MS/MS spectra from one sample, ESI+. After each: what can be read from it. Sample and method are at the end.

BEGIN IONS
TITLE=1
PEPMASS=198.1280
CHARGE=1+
72.081 22
74.097 55
74.931 44
91.054 999 C7H7+ loss of C7H9N
92.058 24
106.065 43 C7H8N+ loss of C7H8
126.955 24
144.966 22
179.108 26
181.101 62 C14H13+ loss of NH3
198.128 114 C14H16N+ precursor
END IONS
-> Composition C14H16N+; not identified further. Class: Benzene and substituted derivatives. tR 2.1 min.

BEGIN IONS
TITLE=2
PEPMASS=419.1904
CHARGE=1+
57.034 38
67.055 36
81.034 251 C5H5O+
91.054 313 C7H7+
93.070 60 C7H9+
97.028 30
105.070 190 C8H9+
117.070 29
119.086 999 C9H11+
120.089 52
121.065 44 C8H9O+
121.101 32
129.070 110 C10H9+
135.081 61 C9H11O+
137.096 290 C9H13O+
147.080 875 C10H11O+
148.084 41
165.091 583 C10H13O2+
221.118 46 C13H17O3+ loss of C6H14O7
239.128 805 C13H19O4+ loss of C6H12O6
240.132 55
354.207 38
END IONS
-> Ion C19H31O10+, likely [M+H]+ of C19H30O10; structure open. tR 2.2 min.

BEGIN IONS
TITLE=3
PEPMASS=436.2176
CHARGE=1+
79.055 29 C6H7+
81.034 127
91.054 120 C7H7+
93.070 26 C7H9+
105.070 86 C8H9+
109.101 27 C8H13+
119.086 600 C9H11+
120.089 25
129.070 58
135.080 30 C9H11O+
137.096 194 C9H13O+
147.080 667 C10H11O+
149.023 73
165.091 492 C10H13O2+
218.118 31
234.149 54
239.128 999 C13H19O4+ loss of C6H15NO6
240.132 50
244.134 48
255.122 29
262.142 60
404.244 244
END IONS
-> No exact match. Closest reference: a known compound, CC1=C(COC2OC(CO)C(O)C(O)C2O)C(C(CO)C(=O)O)CC1 ([M+NH4]+ 380.1915), shifted by +56.0262 (+C3H4O). (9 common, 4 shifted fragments) Likely C19H30O10, observed as [M+NH4]+. The scaffold is a hypothesis. tR 2.2 min.

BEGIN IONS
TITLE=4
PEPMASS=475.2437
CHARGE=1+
81.070 152 C6H9+
93.070 137 C7H9+
95.086 369 C7H11+
143.085 106 C11H11+
145.101 146
183.117 142 C14H15+
237.164 223 C18H21+
239.179 141 C18H23+
265.159 149 C19H21O+
282.185 159 C19H24NO+ loss of C6H11NO6
286.107 178 C16H16NO4+ loss of C9H19NO3
308.201 156 C21H26NO+ loss of C4H9NO6
334.179 235 C22H24NO2+ loss of C3H11NO5
336.196 137 C22H26NO2+ loss of C3H9NO5
338.175 351 C21H24NO3+ loss of C4H11NO4
352.191 238 C22H26NO3+ loss of C3H9NO4
380.186 999 C23H26NO4+ loss of C2H9NO3
397.213 257 C23H29N2O4+ loss of C2H6O3
412.212 637 C24H30NO5+ loss of CH5NO2
429.239 381 C24H33N2O5+ loss of CH2O2
457.233 360 C25H33N2O6+ loss of H2O
475.244 141 C25H35N2O7+ precursor
END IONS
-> Tentative composition C25H35N2O7+. tR 2.3 min.

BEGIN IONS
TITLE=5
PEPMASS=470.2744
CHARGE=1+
58.066 190 C3H8N+
60.081 69 C3H10N+
91.054 93 C7H7+
93.070 31
95.049 24
100.112 148 C6H14N+
105.070 32
109.101 25
117.070 24
129.070 86 C10H9+
131.086 58
143.085 26
144.102 151 C7H14NO2+
159.081 25
171.117 33
199.112 25
236.149 151 C10H22NO5+
290.160 100 C13H24NO6+ loss of C11H16O2
425.279 23
452.264 846 C24H38NO7+ loss of H2O
453.269 86
470.275 999 C24H40NO8+ precursor
END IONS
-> Tentative composition C24H40NO8+. tR 2.3 min.

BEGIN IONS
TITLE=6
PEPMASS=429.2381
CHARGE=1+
107.086 23
155.086 22
171.104 59
172.112 60 C12H14N+
182.096 40
184.112 144 C13H14N+
198.128 41 C14H16N+
224.107 32
226.123 25
228.102 96 C14H14NO2+
241.134 29
243.149 96 C15H19N2O+ loss of C9H14O4
269.128 25
270.112 167 C16H16NO3+ loss of C8H17NO2
287.139 999 C16H19N2O3+ loss of C8H14O2
288.144 94
289.154 35
373.176 21
383.234 20
411.228 57 C24H31N2O4+ loss of H2O
429.239 271 C24H33N2O5+ precursor
END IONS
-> Composition C24H33N2O5+; not identified further. Co-elutes with scan 4, which gives this ion as a fragment: possibly formed in the source. tR 2.3 min.

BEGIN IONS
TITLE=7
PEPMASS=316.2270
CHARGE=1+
67.055 22
69.070 95 C5H9+
81.070 67 C6H9+
95.086 23
107.086 23
109.102 70 C8H13+
119.086 21
121.101 22
131.086 48
143.085 22
145.101 47
157.101 45 C12H13+ loss of C8H17NO2
172.111 76
185.133 23
195.117 39
212.143 82 C15H18N+ loss of C5H12O2
230.154 156 C15H20NO+ loss of C5H10O
270.206 52
280.206 65 C20H26N+ loss of 2 H2O
298.216 999 C20H28NO+ loss of H2O
299.220 77
316.228 384 C20H30NO2+ precursor
END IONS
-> Ion C20H30NO2+, likely [M+H]+ of C20H29NO2; structure open. tR 2.4 min.

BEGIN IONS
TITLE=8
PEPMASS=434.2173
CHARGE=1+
109.101 18 C8H13+
121.101 9 C9H13+
165.078 5
192.065 132 C10H10NO3+
209.068 114 C10H11NO4+•
210.076 76 C10H12NO4+
230.117 6 C14H16NO2+
248.129 34 C14H18NO3+ loss of C9H14O4
292.118 48 C15H18NO5+ loss of C8H14O2
299.215 11
372.217 14 C22H30NO4+ loss of CH2O3
390.226 20
416.207 55 C23H30NO6+ loss of H2O
434.217 999 C23H32NO7+ precursor
END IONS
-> Tentative composition C23H32NO7+. tR 2.4 min.

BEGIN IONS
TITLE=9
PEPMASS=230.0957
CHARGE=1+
60.081 340 C3H10N+ protonated trimethylamine
69.058 32
100.022 29
127.033 999 C5H7N2S+ loss of C4H9NO2
186.106 496 C8H16N3S+ loss of CO2
187.110 21
230.096 197 C9H16N3O2S+ precursor
END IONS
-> [M+H]+, C9H15N3O2S, C[N+](C)(C)C(Cc1c[nH]c(=S)[nH]1)C(=O)[O-], Ergothioneine [level 2]. (Organic acids and derivatives / Carboxylic acids and derivatives). tR 2.4 min.

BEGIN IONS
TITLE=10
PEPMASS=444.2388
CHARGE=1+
81.070 69 C6H9+
89.060 68
93.070 49 C7H9+
107.085 66 C8H11+
109.101 119 C8H13+
145.101 44
155.086 41 C12H11+
171.104 165 C12H13N+•
172.112 107 C12H14N+
238.123 44 C16H16NO+
256.133 74 C16H18NO2+ loss of C9H16O4
261.099 45
262.107 44 C14H16NO4+ loss of C11H18O2
284.127 105 C17H18NO3+ loss of C8H16O3
287.138 49
301.155 41
302.138 999 C17H20NO4+ loss of C8H14O2
303.140 187
304.154 58 C17H22NO4+ loss of C8H12O2
413.243 107
427.222 39
444.243 382 C25H34NO6+ precursor
END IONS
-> Composition C25H34NO6+; not identified further. tR 2.5 min.

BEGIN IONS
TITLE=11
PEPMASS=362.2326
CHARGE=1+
69.070 239 C5H9+
81.070 260 C6H9+
93.070 280 C7H9+
95.085 303 C7H11+
105.070 178 C8H9+
107.085 191 C8H11+
109.101 224 C8H13+
119.085 193 C9H11+
131.086 340
143.085 312 C11H11+
145.065 357 C10H9O+
145.101 290
157.101 206 C12H13+
169.101 190 C13H13+ loss of C8H19NO4
171.081 348 C12H11O+ loss of C9H21NO3
181.102 203 C14H13+ loss of C7H19NO4
189.091 219 C12H13O2+ loss of C9H19NO2
202.123 827 C13H16NO+ loss of C8H16O3
253.158 201 C18H21O+ loss of C3H11NO3
344.185 217
344.222 999 C21H30NO3+ loss of H2O
362.233 224 C21H32NO4+ precursor
END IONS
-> Composition C21H32NO4+; not identified further. tR 2.5 min.

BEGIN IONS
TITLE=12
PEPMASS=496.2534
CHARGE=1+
84.045 135 C4H6NO+
87.044 105 C4H7O2+
89.060 113 C4H9O2+
95.085 88 C7H11+
109.101 67 C8H13+
130.050 71 C5H8NO3+
133.101 71 C10H13+
143.086 174 C11H11+
145.065 98 C10H9O+
145.101 79
148.060 108 C5H10NO4+
161.096 188 C11H13O+
171.080 169 C12H11O+
189.091 83 C12H13O2+
303.133 106
428.227 80 C21H34NO8+ loss of C4H4O
442.224 66 C25H32NO6+ loss of 3 H2O
460.233 999 C25H34NO7+ loss of 2 H2O
461.238 139
478.243 235 C25H36NO8+ loss of H2O
479.239 79
496.259 78 C25H38NO9+ precursor
END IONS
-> Composition C25H38NO9+; not identified further. tR 2.5 min.

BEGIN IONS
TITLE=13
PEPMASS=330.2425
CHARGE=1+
69.070 85 C5H9+
81.070 90 C6H9+
105.070 85 C8H9+
107.085 78 C8H11+
109.101 175 C8H13+
131.086 107
143.085 128 C11H11+ loss of C10H21NO2
145.101 72
161.096 75 C11H13O+ loss of C10H19NO
183.116 97 C14H15+ loss of C7H17NO2
195.117 74
197.132 69 C15H17+ loss of C6H15NO2
201.127 70 C14H17O+ loss of C7H15NO
244.206 172 C17H26N+ loss of C4H6O2
270.220 118
272.200 279 C18H26NO+ loss of C3H6O
280.206 235 C20H26N+ loss of CH6O2
295.167 78
298.216 271 C20H28NO+ loss of CH4O
312.228 143
313.179 103
330.242 999 C21H32NO2+ precursor
END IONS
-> Composition C21H32NO2+; not identified further. tR 2.5 min.

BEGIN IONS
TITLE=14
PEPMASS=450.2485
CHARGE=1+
69.070 52 C5H9+
79.054 56 C6H7+
81.070 177 C6H9+
95.086 95 C7H11+
105.070 49 C8H9+
109.101 181 C8H13+
119.085 58 C9H11+
143.086 68 C11H11+
145.101 60
157.101 51 C12H13+
169.101 48 C13H13+
195.118 53 C15H15+
197.133 52 C15H17+
232.133 91 C14H18NO2+
242.118 95 C15H16NO2+
354.205 95 C22H28NO3+ loss of C2H8O4
400.212 76 C23H30NO5+ loss of CH6O2
414.229 97 C24H32NO5+ loss of 2 H2O
418.223 105 C23H32NO6+ loss of CH4O
432.239 501 C24H34NO6+ loss of H2O
433.241 62
450.249 999 C24H36NO7+ precursor
END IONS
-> Tentative composition C24H36NO7+. tR 2.6 min.

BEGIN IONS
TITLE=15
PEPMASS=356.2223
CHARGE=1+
69.070 84 C5H9+
73.029 42 C3H5O2+
81.070 61 C6H9+
95.086 52 C7H11+
107.085 49 C8H11+
109.101 186 C8H13+
114.055 152 C5H8NO2+
145.101 47
169.101 135 C13H13+ loss of C9H17NO3
181.101 80 C14H13+ loss of C8H17NO3
193.101 88 C15H13+ loss of C7H17NO3
195.117 129 C15H15+ loss of C7H15NO3
197.132 69 C15H17+ loss of C7H13NO3
202.086 55 C12H12NO2+ loss of C10H18O
207.116 113 C16H15+ loss of C6H15NO3
209.133 72 C16H17+ loss of C6H13NO3
221.134 68
237.164 89 C18H21+ loss of C4H9NO3
263.179 108 C20H23+ loss of C2H7NO3
338.211 999 C22H28NO2+ loss of H2O
339.215 82
356.222 874 C22H30NO3+ precursor
END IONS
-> Tentative composition C22H30NO3+. tR 2.6 min.

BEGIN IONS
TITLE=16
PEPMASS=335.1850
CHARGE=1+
81.070 119 C6H9+
95.086 582 C7H11+
109.101 124 C8H13+
131.086 100
143.086 61 C11H11+ loss of C8H16O5
145.101 63
147.080 75 C10H11O+ loss of C9H16O4
175.075 217 C11H11O2+ loss of C8H16O3
177.091 63 C11H13O2+ loss of C8H14O3
205.086 145 C12H13O3+ loss of C7H14O2
215.107 57 C14H15O2+ loss of C5H12O3
225.164 104 C17H21+ loss of C2H6O5
231.102 87 C14H15O3+ loss of C5H12O2
243.174 163 C17H23O+ loss of C2H4O4
253.159 178 C18H21O+ loss of CH6O4
271.169 524 C18H23O2+ loss of CH2O2 + H2O
281.153 89 C19H21O2+ loss of 3 H2O
289.179 338 C18H25O3+ loss of CH2O2
299.164 999 C19H23O3+ loss of 2 H2O
300.167 96
317.174 307 C19H25O4+ loss of H2O
335.185 532 C19H27O5+ precursor
END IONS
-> Composition C19H27O5+; not identified further. tR 2.6 min.

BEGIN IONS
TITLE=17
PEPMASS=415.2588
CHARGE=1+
151.087 26
157.101 25
186.128 60 C13H16N+
245.165 47 C15H21N2O+ loss of C9H14O3
272.128 32
282.221 21
289.154 23
353.259 182 C23H33N2O+ loss of CH2O3
354.262 22
371.269 42 C23H35N2O2+ loss of CO2
379.238 66 C24H31N2O2+ loss of 2 H2O
380.221 110 C24H30NO3+ loss of H2O + NH3
397.249 999 C24H33N2O3+ loss of H2O
398.253 123
415.259 448 C24H35N2O4+ precursor
END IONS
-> Ion C24H35N2O4+, likely [M+H]+ of C24H34N2O4; structure open. tR 2.6 min.

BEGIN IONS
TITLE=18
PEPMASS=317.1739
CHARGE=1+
123.080 788 C8H11O+ loss of C11H14O3
125.096 391 C8H13O+ loss of C11H12O3
129.070 711 C10H9+ loss of C9H16O4
131.086 721
147.080 356 C10H11O+ loss of C9H14O3
157.065 750 C11H9O+ loss of C8H16O3
169.101 491 C13H13+ loss of C6H12O4
175.075 494 C11H11O2+ loss of C8H14O2
183.117 261 C14H15+ loss of C5H10O4
189.127 219 C13H17O+ loss of C6H8O3
197.132 318 C15H17+ loss of C4H8O4
211.148 355 C16H19+ loss of C3H6O4
213.127 490 C15H17O+ loss of C4H8O3
223.112 377 C16H15O+ loss of C3H10O3
225.164 252 C17H21+ loss of C2H4O4
239.143 815 C17H19O+ loss of C2H6O3
241.122 201 C16H17O2+ loss of C3H8O2
253.159 999 C18H21O+ loss of CH2O2 + H2O
263.143 195 C19H19O+ loss of 3 H2O
271.169 416 C18H23O2+ loss of CH2O2
281.153 957 C19H21O2+ loss of 2 H2O
299.164 449 C19H23O3+ loss of H2O
END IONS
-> Composition C19H25O4+; not identified further. Co-elutes with scan 16, which gives this ion as a fragment: possibly formed in the source. tR 2.6 min.

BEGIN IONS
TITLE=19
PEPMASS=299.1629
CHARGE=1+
69.070 308 C5H9+
81.070 286 C6H9+
123.081 764 C8H11O+ loss of C11H12O2
125.096 292 C8H13O+ loss of C11H10O2
129.070 999 C10H9+ loss of C9H14O3
131.086 631
143.086 253 C11H11+ loss of C8H12O3
147.081 429 C10H11O+ loss of C9H12O2
157.065 648 C11H9O+ loss of C8H14O2
169.101 559 C13H13+ loss of C6H10O3
175.075 478 C11H11O2+ loss of C8H12O
183.117 358 C14H15+ loss of C5H8O3
197.132 320 C15H17+ loss of C4H6O3
211.148 473 C16H19+ loss of C3H4O3
213.127 550 C15H17O+ loss of C4H6O2
223.112 503 C16H15O+ loss of C3H8O2
225.163 316 C17H21+ loss of C2H2O3
239.143 649 C17H19O+ loss of C2H4O2
253.159 941 C18H21O+ loss of CH2O2
271.169 272 C18H23O2+ loss of CO
281.153 736 C19H21O2+ loss of H2O
299.165 500 C19H23O3+ precursor
END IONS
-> Composition C19H23O3+; not identified further. May be an in-source fragment of scan 16. tR 2.6 min.

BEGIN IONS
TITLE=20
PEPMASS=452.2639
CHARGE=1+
95.086 31 C7H11+
111.080 40 C7H11O+
131.086 34
143.086 59 C11H11+
145.065 46 C10H9O+
145.101 52
152.071 41 C8H10NO2+
161.096 30 C11H13O+
171.081 38 C12H11O+
214.123 82 C14H16NO+
232.133 131 C14H18NO2+
260.128 109 C15H18NO3+ loss of C9H20O4
328.227 29 C21H30NO2+ loss of C3H8O5
338.211 48 C22H28NO2+ loss of C2H10O5
356.222 145 C22H30NO3+ loss of C2H8O4
384.217 41 C23H30NO4+ loss of CH8O3
388.248 91 C23H34NO4+ loss of CH2O2 + H2O
402.228 37 C23H32NO5+ loss of CH6O2
420.238 103 C23H34NO6+ loss of CH4O
434.254 305 C24H36NO6+ loss of H2O
435.257 46
452.264 999 C24H38NO7+ precursor
END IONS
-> Ion C24H38NO7+, likely [M+H]+ of C24H37NO7; structure open. tR 2.6 min.

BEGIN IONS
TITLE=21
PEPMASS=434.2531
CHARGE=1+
69.070 64 C5H9+
81.070 122 C6H9+
95.086 79 C7H11+
105.070 82 C8H9+
107.086 72 C8H11+
109.101 176 C8H13+
111.081 163 C7H11O+
123.081 78 C8H11O+
131.086 94
133.101 56 C10H13+
143.085 85 C11H11+
145.101 108
159.080 66 C11H11O+
214.123 353 C14H16NO+
229.159 110 C16H21O+
232.133 119 C14H18NO2+
260.128 242 C15H18NO3+ loss of C9H18O3
338.211 79 C22H28NO2+ loss of C2H8O4
356.223 80 C22H30NO3+ loss of C2H6O3
384.219 93
416.245 53 C24H34NO5+ loss of H2O
434.254 999 C24H36NO6+ precursor
END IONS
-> Composition C24H36NO6+; not identified further. tR 2.6 min.

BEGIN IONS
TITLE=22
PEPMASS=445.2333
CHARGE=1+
109.101 290 C8H13+
172.112 107 C12H14N+
215.118 72 C13H15N2O+
235.148 103 C18H19+
242.082 74 C14H12NO3+
245.092 129 C13H13N2O3+
258.112 101 C15H16NO3+ loss of C9H17NO3
259.108 155 C14H15N2O3+ loss of C10H18O3
275.139 312 C15H19N2O3+ loss of C9H14O3
285.123 86 C16H17N2O3+ loss of C8H16O3
287.139 268 C16H19N2O3+ loss of C8H14O3
288.148 91
297.208 290 C20H27NO+•
303.133 999 C16H19N2O4+ loss of C8H14O2
304.139 89
371.161 75 C20H23N2O5+ loss of C4H10O
383.235 99
389.171 82 C20H25N2O6+ loss of C4H8
410.195 88 C24H28NO5+ loss of H2O + NH3
413.245 89
427.222 427 C24H31N2O5+ loss of H2O
445.232 518 C24H33N2O6+ precursor
END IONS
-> Composition C24H33N2O6+; not identified further. tR 2.6 min.

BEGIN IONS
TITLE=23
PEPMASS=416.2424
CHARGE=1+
81.070 21
119.086 20
157.101 30
173.120 20
196.060 47 C9H10NO4+
248.092 23
290.138 111 C16H20NO4+ loss of C8H14O
398.233 999 C24H32NO4+ loss of H2O
399.236 155
416.243 350 C24H34NO5+ precursor
END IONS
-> Tentative composition C24H34NO5+. tR 2.7 min.

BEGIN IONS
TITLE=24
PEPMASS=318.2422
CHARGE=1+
67.054 161 C5H7+
69.070 443 C5H9+
81.070 262 C6H9+
93.070 202 C7H9+
95.085 251 C7H11+
105.070 370 C8H9+
107.086 213 C8H11+
109.101 440 C8H13+
119.086 267 C9H11+ loss of C11H21NO2
121.101 174 C9H13+ loss of C11H19NO2
131.086 266
133.101 407 C10H13+ loss of C10H19NO2
143.086 176 C11H11+ loss of C9H21NO2
145.101 364
147.117 246 C11H15+ loss of C9H17NO2
157.101 176 C12H13+ loss of C8H19NO2
159.117 221 C12H15+ loss of C8H17NO2
161.133 151 C12H17+ loss of C8H15NO2
173.133 187 C13H17+ loss of C7H15NO2
188.107 207 C12H14NO+ loss of C8H18O
282.221 278 C20H28N+ loss of 2 H2O
300.232 999 C20H30NO+ loss of H2O
END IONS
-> Composition C20H32NO2+; not identified further. tR 2.7 min.

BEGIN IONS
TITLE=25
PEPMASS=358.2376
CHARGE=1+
138.055 53 C7H8NO2+
152.070 20
157.101 27
190.086 39
232.133 155 C14H18NO2+ loss of C8H14O
281.153 21
340.227 999 C22H30NO2+ loss of H2O
341.231 111
358.238 812 C22H32NO3+ precursor
END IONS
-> Ion C22H32NO3+, likely [M+H]+ of C22H31NO3; structure open. Class: Prenol lipids. tR 2.7 min.
Chance of each structure for C22H31NO3 [M+H]+: Songorine, C=C1C2CC3(C1O)C1CC4C5(C)CCC(O)C4(C1N(CC)C5)C3CC2=O, p=19%; something else, p=81%

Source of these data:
Source given for the study: environmental samples
Instrument: Q Exactive
Preparation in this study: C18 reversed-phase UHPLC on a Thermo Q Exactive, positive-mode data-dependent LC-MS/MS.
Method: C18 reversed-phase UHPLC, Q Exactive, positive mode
Dataset: EMP 500 Metabolomics
Accession: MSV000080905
